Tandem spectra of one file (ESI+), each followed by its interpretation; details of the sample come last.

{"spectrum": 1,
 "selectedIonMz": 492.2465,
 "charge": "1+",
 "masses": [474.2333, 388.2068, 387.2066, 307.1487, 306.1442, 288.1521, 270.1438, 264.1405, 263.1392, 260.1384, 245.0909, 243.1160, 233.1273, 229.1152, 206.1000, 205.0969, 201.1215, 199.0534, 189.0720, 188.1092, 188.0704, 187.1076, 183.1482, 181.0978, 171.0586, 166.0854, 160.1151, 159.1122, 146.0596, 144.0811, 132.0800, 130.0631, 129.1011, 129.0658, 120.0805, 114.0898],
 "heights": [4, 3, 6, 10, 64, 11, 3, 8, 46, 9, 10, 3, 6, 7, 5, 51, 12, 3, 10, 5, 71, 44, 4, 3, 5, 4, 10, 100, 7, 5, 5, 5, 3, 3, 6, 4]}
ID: C23H34N5O7+; most likely C23H33N5O7 as [M+H]+. No structure assigned. RT 219 s.
Peaks:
  120.0805 C8H10N+
  132.0800 C9H10N+
  144.0811 C10H10N+
  146.0596 C9H8NO+
  159.1122 C7H15N2O2+
  187.1076 C8H15N2O3+
  188.0704 C11H10NO2+
  205.0969 C11H13N2O2+
  229.1152 C5H17N4O6+
  233.1273 C13H17N2O2+
  245.0909 C13H13N2O3+
  260.1384 C14H18N3O2+
  263.1392 C14H19N2O3+
  288.1521 C7H22N5O7+
  306.1442 C15H20N3O4+
Candidates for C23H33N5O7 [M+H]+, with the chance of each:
  CC(C)C(NC(=O)C(N)CO)C(=O)NC(C(=O)NC(Cc1c[nH]c2ccccc12)C(=O)O)C(C)O (in silico), p=0.21
  not listed, p=0.79

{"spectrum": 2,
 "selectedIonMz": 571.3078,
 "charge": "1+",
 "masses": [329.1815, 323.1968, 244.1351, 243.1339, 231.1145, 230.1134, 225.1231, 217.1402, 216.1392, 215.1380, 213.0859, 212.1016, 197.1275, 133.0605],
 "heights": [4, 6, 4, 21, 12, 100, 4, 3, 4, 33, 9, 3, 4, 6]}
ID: C25H43N6O9+; most likely C25H42N6O9 as [M+H]+. No structure assigned. Class: Polypeptides. RT 157 s.
Peaks:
  133.0605 C4H9N2O3+
  197.1275 C10H17N2O2+
  213.0859 C9H13N2O4+
  215.1380 C10H19N2O3+
  230.1134 C9H16N3O4+
  323.1968 C17H27N2O4+
Candidates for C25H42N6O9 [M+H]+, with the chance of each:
  CCC(C)C(NC(=O)C(N)CCC(=O)O)C(=O)NC(C(=O)N1CCCC1C(=O)NC(CC(N)=O)C(=O)O)C(C)C, p=0.49
  not listed, p=0.51

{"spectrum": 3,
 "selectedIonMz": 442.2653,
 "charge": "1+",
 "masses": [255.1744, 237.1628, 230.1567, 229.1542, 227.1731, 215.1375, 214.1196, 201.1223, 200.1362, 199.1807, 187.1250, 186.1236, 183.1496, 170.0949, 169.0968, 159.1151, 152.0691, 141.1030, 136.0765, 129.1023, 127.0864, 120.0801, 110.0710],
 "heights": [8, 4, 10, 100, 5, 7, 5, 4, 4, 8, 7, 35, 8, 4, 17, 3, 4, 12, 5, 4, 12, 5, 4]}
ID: C20H36N5O6+; most likely C20H35N5O6 as [M+H]+. No structure assigned. RT 192 s.
Peaks:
  120.0801 C8H10N+
  127.0864 C6H11N2O+
  129.1023 C6H13N2O+
  136.0765 C8H10NO+
  141.1030 C7H13N2O+
  169.0968 C8H13N2O2+
  183.1496 C10H19N2O+
  186.1236 C8H16N3O2+
  199.1807 C11H23N2O+
  215.1375 C10H19N2O3+
  229.1542 C11H21N2O3+
Candidates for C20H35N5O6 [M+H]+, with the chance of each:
  CCC(C)C(NC(=O)C1CCCN1C(=O)C(NC(=O)C(N)CC(N)=O)C(C)C)C(=O)O (in silico), p=0.12
  CC(C)CC(NC(=O)C1CCCN1C(=O)C(NC(=O)C(N)CC(N)=O)C(C)C)C(=O)O (in silico), p=0.06
  not listed, p=0.82

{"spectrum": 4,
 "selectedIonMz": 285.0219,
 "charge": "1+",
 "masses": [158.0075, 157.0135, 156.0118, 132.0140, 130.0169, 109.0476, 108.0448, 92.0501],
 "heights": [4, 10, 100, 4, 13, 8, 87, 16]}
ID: [M+H]+ of C10H9ClN4O2S: Sulfachloropyridazine, Nc1ccc(S(=O)(=O)Nc2ccc(Cl)nn2)cc1. Class: Benzene and substituted derivatives. RT 213 s.
Peaks:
  92.0501 C6H6N+
  108.0448 C6H6NO+
  130.0169 C4H5ClN3+
  156.0118 C6H6NO2S+
Candidates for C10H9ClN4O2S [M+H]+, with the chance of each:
  Sulfachloropyridazine, Nc1ccc(S(=O)(=O)Nc2ccc(Cl)nn2)cc1, p=0.90
  Sulfaclozine, Nc1ccc(S(=O)(=O)Nc2cncc(Cl)n2)cc1, p=0.04
  not listed, p=0.06

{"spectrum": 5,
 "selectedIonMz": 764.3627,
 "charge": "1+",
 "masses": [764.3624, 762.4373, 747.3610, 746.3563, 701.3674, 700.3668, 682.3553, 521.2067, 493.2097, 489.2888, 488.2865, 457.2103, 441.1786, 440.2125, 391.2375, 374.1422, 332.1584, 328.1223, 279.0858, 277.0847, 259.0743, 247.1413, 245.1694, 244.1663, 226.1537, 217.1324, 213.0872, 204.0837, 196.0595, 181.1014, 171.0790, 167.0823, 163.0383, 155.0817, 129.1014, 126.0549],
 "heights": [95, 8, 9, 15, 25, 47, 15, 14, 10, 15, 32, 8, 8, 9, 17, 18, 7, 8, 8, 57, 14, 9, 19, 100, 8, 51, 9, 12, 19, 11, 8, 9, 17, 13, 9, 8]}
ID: C35H54N7O10S+; most likely C35H53N7O10S as [M+H]+. No structure assigned. RT 162 s.
Peaks:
  126.0549 C6H8NO2+
  129.1014 C6H13N2O+
  155.0817 C7H11N2O2+
  181.1014 C14H13+
  217.1324 C13H17N2O+
  226.1537 C11H20N3O2+
  521.2067 C24H33N4O7S+
  746.3563 C35H52N7O9S+ loss of H2O
  764.3624 C35H54N7O10S+ (precursor)

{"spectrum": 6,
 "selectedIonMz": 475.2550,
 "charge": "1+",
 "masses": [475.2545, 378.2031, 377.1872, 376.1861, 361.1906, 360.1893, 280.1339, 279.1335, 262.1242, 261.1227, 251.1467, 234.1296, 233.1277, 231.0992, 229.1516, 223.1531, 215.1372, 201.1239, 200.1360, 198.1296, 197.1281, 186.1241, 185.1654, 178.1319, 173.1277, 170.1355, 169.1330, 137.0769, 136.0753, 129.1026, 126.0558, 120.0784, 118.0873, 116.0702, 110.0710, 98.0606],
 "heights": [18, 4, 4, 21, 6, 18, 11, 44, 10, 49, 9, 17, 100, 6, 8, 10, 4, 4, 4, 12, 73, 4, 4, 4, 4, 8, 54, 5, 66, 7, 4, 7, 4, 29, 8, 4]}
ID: C24H35N4O6+; most likely C24H34N4O6 as [M+H]+. No structure assigned. Class: Polypeptides. RT 193 s.
Peaks:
  98.0606 C5H8NO+
  110.0710 C5H8N3+
  116.0702 C5H10NO2+
  129.1026 C6H13N2O+
  136.0753 C8H10NO+
  169.1330 C9H17N2O+
  173.1277 C8H17N2O2+
  186.1241 C8H16N3O2+
  197.1281 C10H17N2O2+
  223.1531 C10H23O5+
  233.1277 C13H17N2O2+
  261.1227 C14H17N2O3+
  279.1335 C14H19N2O4+
  360.1893 C19H26N3O4+
  376.1861 C19H26N3O5+ loss of C5H9NO
  475.2545 C24H35N4O6+ (precursor)
Candidates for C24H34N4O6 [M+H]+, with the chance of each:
  CC(C)C(N)C(=O)N1CCCC1C(=O)NC(Cc1ccc(O)cc1)C(=O)N1CCCC1C(=O)O (in silico), p=0.23
  not listed, p=0.77

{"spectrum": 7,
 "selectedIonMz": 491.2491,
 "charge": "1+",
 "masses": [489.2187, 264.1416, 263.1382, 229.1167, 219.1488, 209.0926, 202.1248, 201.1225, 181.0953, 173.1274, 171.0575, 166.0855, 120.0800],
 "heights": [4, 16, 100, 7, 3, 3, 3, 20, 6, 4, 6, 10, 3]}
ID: C24H35N4O7+; most likely C24H34N4O7 as [M+H]+. No structure assigned. Class: Carboxylic acids and derivatives. RT 217 s.
Peaks:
  166.0855 C9H12NO2+
  173.1274 C8H17N2O2+
  201.1225 C9H17N2O3+
  229.1167 C10H17N2O4+
  263.1382 C14H19N2O3+
Candidates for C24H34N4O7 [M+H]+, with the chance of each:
  CCC(C)C(NC(=O)C(N)CC(=O)O)C(=O)N1CCCC1C(=O)NC(Cc1ccccc1)C(=O)O, p=0.14
  CC(C)C(NC(=O)C(N)CCC(=O)O)C(=O)N1CCCC1C(=O)NC(Cc1ccccc1)C(=O)O (in silico), p=0.12
  not listed, p=0.74

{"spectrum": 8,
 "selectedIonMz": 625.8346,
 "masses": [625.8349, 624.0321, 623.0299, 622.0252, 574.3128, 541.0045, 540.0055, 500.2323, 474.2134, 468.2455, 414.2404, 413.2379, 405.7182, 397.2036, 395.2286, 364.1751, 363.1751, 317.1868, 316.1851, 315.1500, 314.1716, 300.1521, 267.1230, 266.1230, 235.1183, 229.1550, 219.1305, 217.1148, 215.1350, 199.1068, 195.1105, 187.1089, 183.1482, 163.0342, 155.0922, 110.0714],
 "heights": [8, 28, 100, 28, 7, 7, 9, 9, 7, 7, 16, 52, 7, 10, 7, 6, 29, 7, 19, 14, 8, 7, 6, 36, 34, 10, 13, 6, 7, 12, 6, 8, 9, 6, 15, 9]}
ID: No confident match or formula. RT 189 s.

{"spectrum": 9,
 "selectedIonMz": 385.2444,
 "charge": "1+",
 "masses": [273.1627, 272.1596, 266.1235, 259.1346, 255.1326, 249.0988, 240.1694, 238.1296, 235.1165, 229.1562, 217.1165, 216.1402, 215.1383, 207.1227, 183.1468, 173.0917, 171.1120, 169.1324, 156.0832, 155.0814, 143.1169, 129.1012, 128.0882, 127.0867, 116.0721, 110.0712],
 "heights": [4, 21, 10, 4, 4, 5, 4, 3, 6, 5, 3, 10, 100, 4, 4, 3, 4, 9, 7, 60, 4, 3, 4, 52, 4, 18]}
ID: C18H33N4O5+; most likely C18H32N4O5 as [M+H]+. No structure assigned. Class: Polypeptides. RT 182 s.
Peaks:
  110.0712 C5H8N3+
  127.0867 C6H11N2O+
  143.1169 C7H15N2O+
  155.0814 C7H11N2O2+
  169.1324 C9H17N2O+
  171.1120 C8H15N2O2+
  215.1383 C10H19N2O3+
  240.1694 C12H22N3O2+
  272.1596 C12H22N3O4+

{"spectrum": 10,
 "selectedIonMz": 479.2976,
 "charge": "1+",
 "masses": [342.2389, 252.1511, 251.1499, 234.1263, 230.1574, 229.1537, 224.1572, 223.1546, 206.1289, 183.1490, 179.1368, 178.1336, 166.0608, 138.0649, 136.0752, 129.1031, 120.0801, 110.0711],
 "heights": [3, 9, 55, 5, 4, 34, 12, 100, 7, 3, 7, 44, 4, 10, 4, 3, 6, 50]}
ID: C23H39N6O5+; most likely C23H38N6O5 as [M+H]+. No structure assigned. Class: Polypeptides. RT 197 s.
Peaks:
  110.0711 C5H8N3+
  120.0801 C8H10N+
  136.0752 C8H10NO+
  178.1336 C10H16N3+
  206.1289 C11H16N3O+
  229.1537 C11H21N2O3+
  234.1263 C17H16N+
  251.1499 C12H19N4O2+
Candidates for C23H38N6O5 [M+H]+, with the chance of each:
  CC(C)CC(NC(=O)C1CCCN1C(=O)C(CC(C)C)NC(=O)C(N)Cc1cnc[nH]1)C(=O)O (in silico), p=0.11
  not listed, p=0.89

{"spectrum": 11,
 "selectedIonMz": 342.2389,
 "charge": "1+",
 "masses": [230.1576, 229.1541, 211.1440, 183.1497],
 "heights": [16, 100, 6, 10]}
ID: diprotin A, CCC(C)C(N)C(=O)N1CCCC1C(=O)NC(C(=O)O)C(C)CC or a close isomer (C17H31N3O4, [M+H]+). RT 219 s.
Peaks:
  183.1497 C10H19N2O+
  211.1440 C11H19N2O2+
  229.1541 C11H21N2O3+
Candidates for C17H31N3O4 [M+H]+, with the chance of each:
  diprotin A, CCC(C)C(N)C(=O)N1CCCC1C(=O)NC(C(=O)O)C(C)CC, p=0.39
  Ile-Pro-Leu, CCC(C)C(N)C(=O)N1CCCC1C(=O)NC(CC(C)C)C(=O)O, p=0.06
  Leu-Pro-Ile, CCC(C)C(NC(=O)C1CCCN1C(=O)C(N)CC(C)C)C(=O)O, p=0.05
  not listed, p=0.50

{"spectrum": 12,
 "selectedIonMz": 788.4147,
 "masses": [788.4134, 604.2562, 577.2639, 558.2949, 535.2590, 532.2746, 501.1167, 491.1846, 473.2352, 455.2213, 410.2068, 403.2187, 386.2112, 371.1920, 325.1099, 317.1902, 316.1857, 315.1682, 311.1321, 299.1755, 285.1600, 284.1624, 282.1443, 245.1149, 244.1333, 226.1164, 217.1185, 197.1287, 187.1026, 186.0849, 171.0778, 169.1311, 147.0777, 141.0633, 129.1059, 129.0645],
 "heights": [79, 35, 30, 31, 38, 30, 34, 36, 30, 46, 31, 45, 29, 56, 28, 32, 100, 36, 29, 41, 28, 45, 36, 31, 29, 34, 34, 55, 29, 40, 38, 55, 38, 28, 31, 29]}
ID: No confident match or formula. RT 199 s.

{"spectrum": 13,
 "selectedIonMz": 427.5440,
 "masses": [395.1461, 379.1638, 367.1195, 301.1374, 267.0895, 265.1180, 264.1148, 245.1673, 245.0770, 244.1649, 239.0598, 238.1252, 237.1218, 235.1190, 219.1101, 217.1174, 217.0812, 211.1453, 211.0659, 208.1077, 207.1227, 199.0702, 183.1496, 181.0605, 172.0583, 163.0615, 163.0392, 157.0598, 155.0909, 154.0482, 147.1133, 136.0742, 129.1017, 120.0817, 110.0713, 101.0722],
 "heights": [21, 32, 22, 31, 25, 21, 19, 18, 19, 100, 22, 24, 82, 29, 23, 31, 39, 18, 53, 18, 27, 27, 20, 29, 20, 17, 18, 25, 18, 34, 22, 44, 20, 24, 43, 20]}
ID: Not annotated. RT 159 s.

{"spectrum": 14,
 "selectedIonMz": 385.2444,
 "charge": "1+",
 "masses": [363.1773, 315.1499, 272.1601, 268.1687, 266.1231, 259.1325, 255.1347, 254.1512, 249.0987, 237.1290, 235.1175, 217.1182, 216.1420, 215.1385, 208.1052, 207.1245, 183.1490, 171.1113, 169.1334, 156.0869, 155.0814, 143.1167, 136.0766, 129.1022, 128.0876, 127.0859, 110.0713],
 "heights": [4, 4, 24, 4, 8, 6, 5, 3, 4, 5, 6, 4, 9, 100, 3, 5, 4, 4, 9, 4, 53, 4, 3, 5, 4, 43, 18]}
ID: C18H33N4O5+; most likely C18H32N4O5 as [M+H]+. No structure assigned. Class: Polypeptides. RT 184 s.
Peaks:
  110.0713 C5H8N3+
  127.0859 C6H11N2O+
  129.1022 C6H13N2O+
  155.0814 C7H11N2O2+
  169.1334 C9H17N2O+
  171.1113 C8H15N2O2+
  183.1490 C10H19N2O+
  207.1245 C10H15N4O+
  215.1385 C10H19N2O3+
  217.1182 C9H17N2O4+
  255.1347 C12H19N2O4+
  259.1325 C16H19O3+
  272.1601 C12H22N3O4+

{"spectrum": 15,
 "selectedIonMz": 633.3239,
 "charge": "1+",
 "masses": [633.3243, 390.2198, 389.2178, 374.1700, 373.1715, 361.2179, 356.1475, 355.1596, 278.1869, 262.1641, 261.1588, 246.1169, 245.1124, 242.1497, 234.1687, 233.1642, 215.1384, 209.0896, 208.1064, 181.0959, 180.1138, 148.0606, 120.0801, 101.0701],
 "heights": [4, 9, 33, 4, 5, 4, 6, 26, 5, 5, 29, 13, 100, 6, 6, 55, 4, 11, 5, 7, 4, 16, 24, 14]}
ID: C30H45N6O9+; most likely C30H44N6O9 as [M+H]+. No structure assigned. Class: Polypeptides. RT 200 s.
Peaks:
  101.0701 C4H9N2O+
  120.0801 C8H10N+
  181.0959 C9H13N2O2+
  215.1384 C10H19N2O3+
  233.1642 C14H21N2O+
  242.1497 C11H20N3O3+
  261.1588 C15H21N2O2+
  355.1596 C15H23N4O6+
  356.1475 C20H22NO5+
  373.1715 C15H25N4O7+
  374.1700 C19H24N3O5+
  633.3243 C30H45N6O9+ (precursor)
Candidates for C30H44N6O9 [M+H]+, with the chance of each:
  CC(C)CC(NC(=O)C(N)Cc1ccccc1)C(=O)NC(CCC(N)=O)C(=O)N1CCCC1C(=O)NC(CCC(=O)O)C(=O)O (in silico), p=0.10
  CCC(C)C(NC(=O)C(N)Cc1ccccc1)C(=O)NC(CCC(N)=O)C(=O)N1CCCC1C(=O)NC(CCC(=O)O)C(=O)O (in silico), p=0.03
  not listed, p=0.87

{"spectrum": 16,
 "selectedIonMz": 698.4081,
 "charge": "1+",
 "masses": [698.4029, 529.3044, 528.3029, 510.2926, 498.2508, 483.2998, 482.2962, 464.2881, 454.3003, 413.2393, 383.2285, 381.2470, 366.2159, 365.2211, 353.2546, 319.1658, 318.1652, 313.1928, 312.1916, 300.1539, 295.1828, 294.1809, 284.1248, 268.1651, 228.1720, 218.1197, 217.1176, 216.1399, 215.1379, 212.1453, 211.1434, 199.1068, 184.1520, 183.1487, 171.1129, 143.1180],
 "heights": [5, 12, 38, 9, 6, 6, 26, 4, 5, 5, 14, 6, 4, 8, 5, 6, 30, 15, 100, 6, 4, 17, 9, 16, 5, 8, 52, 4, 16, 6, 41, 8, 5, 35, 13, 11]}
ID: C32H56N7O10+; most likely C32H55N7O10 as [M+H]+. No structure assigned. Class: Polypeptides. RT 195 s.
Peaks:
  143.1180 C7H15N2O+
  171.1129 C8H15N2O2+
  183.1487 C10H19N2O+
  199.1068 C9H15N2O3+
  211.1434 C11H19N2O2+
  215.1379 C10H19N2O3+
  268.1651 C13H22N3O3+
  294.1809 C15H24N3O3+
  300.1539 C13H22N3O5+
  365.2211 C23H29N2O2+
  464.2881 C23H38N5O5+
  498.2508 C17H36N7O10+
  698.4029 C32H56N7O10+ (precursor)

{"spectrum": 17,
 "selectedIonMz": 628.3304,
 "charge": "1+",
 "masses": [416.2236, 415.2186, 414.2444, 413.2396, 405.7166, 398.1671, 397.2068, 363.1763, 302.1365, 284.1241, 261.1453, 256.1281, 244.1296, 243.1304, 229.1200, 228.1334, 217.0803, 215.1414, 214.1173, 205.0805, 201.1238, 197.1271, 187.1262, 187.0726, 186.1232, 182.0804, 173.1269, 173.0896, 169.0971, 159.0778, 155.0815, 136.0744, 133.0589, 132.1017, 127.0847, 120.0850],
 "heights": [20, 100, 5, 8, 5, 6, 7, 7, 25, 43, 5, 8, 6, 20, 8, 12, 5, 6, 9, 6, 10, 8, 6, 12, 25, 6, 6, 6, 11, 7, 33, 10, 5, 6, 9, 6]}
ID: C27H46N7O10+; most likely C27H45N7O10 as [M+H]+. No structure assigned. RT 199 s.
Peaks:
  132.1017 C6H14NO2+
  136.0744 C8H10NO+
  155.0815 C7H11N2O2+
  169.0971 C8H13N2O2+
  182.0804 C9H12NO3+
  186.1232 C8H16N3O2+
  187.0726 C8H7N6+
  197.1271 C10H17N2O2+
  201.1238 C9H17N2O3+
  205.0805 C7H13N2O5+
  214.1173 C9H16N3O3+
  228.1334 C10H18N3O3+
  229.1200 C11H13N6+
  243.1304 C6H19N4O6+
  398.1671 C16H24N5O7+
  415.2186 C18H31N4O7+
Candidates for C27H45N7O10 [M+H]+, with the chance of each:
  CCC(C)C(NC(=O)C(CCC(=O)O)NC(=O)CNC(=O)C1CCCN1C(=O)C(NC(=O)C(N)CC(N)=O)C(C)C)C(=O)O (in silico), p=0.08
  CC(C)CC(NC(=O)C(CCC(=O)O)NC(=O)CNC(=O)C1CCCN1C(=O)C(NC(=O)C(N)CC(N)=O)C(C)C)C(=O)O (in silico), p=0.03
  not listed, p=0.89

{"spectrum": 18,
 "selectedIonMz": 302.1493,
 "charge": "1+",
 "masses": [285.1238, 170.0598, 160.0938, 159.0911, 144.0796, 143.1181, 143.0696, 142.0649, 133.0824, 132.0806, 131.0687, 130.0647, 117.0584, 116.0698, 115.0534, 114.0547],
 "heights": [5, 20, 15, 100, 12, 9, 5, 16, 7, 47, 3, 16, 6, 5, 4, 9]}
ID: The ion is C16H20N3O3+. Class: Carboxylic acids and derivatives. RT 192 s.
Peaks:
  114.0547 C5H8NO2+
  116.0698 C5H10NO2+
  130.0647 C9H8N+
  132.0806 C9H10N+
  142.0649 C10H8N+
  143.1181 C7H15N2O+
  144.0796 C10H10N+
  159.0911 C10H11N2+
  170.0598 C11H8NO+
  285.1238 C16H17N2O3+ loss of NH3

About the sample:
The study covers: Homo sapiens, Rattus norvegicus
Instrument: maXis
Preparation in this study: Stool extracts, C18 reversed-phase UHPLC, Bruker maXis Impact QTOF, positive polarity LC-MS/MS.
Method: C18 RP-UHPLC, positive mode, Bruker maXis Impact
Material: stool
Project: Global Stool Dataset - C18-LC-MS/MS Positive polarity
Keywords: Stool
